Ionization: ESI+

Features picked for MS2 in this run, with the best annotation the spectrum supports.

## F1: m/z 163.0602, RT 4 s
57.0340/17 [C3H5O+ loss of C3H6O4]
69.0339/33 [C4H5O+ loss of C2H6O4]
71.0495/26 [C4H7O+ loss of C2H4O4]
73.0288/17 [C3H5O2+ loss of C3H6O3]
83.0128/47 [C4H3O2+ loss of C2H8O3]
83.0492/46 [C5H7O+ loss of CH4O4]
85.0285/16 [C4H5O2+ loss of C2H6O3]
99.0441/59 [C5H7O2+ loss of CH2O2 + H2O]
117.0546/100 [C5H9O3+ loss of CH2O2]
127.0392/6 [C6H7O3+ loss of 2 H2O]
Identity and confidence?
Ion formula C6H11O5+; adduct and structure open. Confidence 1.00.

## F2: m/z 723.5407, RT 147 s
86.0965/83 [C5H12N+]
146.9817/72 [C2H5NaO4P+]
170.9415/5
184.0726/11
540.4738/100 [C34H63NNaO2+ loss of C5H14NO4P]
541.4740/9
664.4662/34 [C36H68NNaO6P+ loss of C3H9N]
665.4709/6
691.0870/6
723.5496/7 [C39H77N2NaO6P+ (precursor)]
Identity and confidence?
Lipid SM 34:2;O2 (C39H77N2O6P, [M+Na]+); chains and positions are not fixed. Confidence 0.96.

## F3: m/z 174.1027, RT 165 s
123.9943/1
133.0759/4 [C8H9N2+ loss of C2H3N]
134.0707/3 [C7H8N3+ loss of C3H4]
134.0837/1 [C8H10N2+•]
146.0708/1 [C8H8N3+ loss of C2H4]
147.0661/1
147.0916/3 [C9H11N2+ loss of HCN]
148.0869/1 [C8H10N3+ loss of C2H2]
157.0751/1 [C10H9N2+ loss of NH3]
174.1023/100 [C10H12N3+ (precursor)]
Identity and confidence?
Ion formula C10H12N3+; adduct and structure open. Confidence 0.94.

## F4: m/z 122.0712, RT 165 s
80.0497/1 [C5H6N+ loss of CH2N2]
81.0449/4 [C4H5N2+ loss of C2H3N]
82.0527/2
82.0653/1 [C5H8N+ loss of CN2]
94.0651/2
95.0604/13 [C5H7N2+ loss of HCN]
105.0699/1
106.0654/1
107.0728/3
122.0713/100 [C6H8N3+ (precursor)]
Best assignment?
Ion formula C6H8N3+; adduct and structure open. Confidence 1.00.

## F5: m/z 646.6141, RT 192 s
56.0499/3
82.0654/8 [C5H8N+]
95.0863/2
252.2688/8 [C17H34N+]
262.2524/28 [C18H32N+]
264.2684/100 [C18H34N+]
265.2712/11
282.2785/10 [C18H36NO+]
596.0460/3
628.6024/4 [C42H78NO2+ loss of H2O]
Identity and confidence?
[M+H]+ of Cer 18:1;O2/24:2, C42H79NO3 (rule-based lipid annotation).

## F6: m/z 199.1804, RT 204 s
57.0704/1
64.9777/2
74.0968/19 [C4H12N+ loss of C7H11NO]
90.9767/2
100.0756/8 [C5H10NO+ loss of C6H13N]
102.0913/11 [C5H12NO+ loss of C6H11N]
158.1540/100 [C9H20NO+ loss of C2H3N]
159.1577/5
199.1812/7 [C11H23N2O+ (precursor)]
Identity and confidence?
Ion formula C11H23N2O+; adduct and structure open. Confidence 0.99.

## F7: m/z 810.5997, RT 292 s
86.0966/11 [C5H12N+]
90.9767/6
129.9878/11
146.9819/15
158.9642/10
184.0733/100 [C5H15NO4P+]
226.9517/16
265.9624/16
329.2079/3
510.2806/3
Best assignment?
Lipid PC 38:4 (C46H84NO8P, [M+H]+); chains and positions are not fixed. Confidence 0.90.
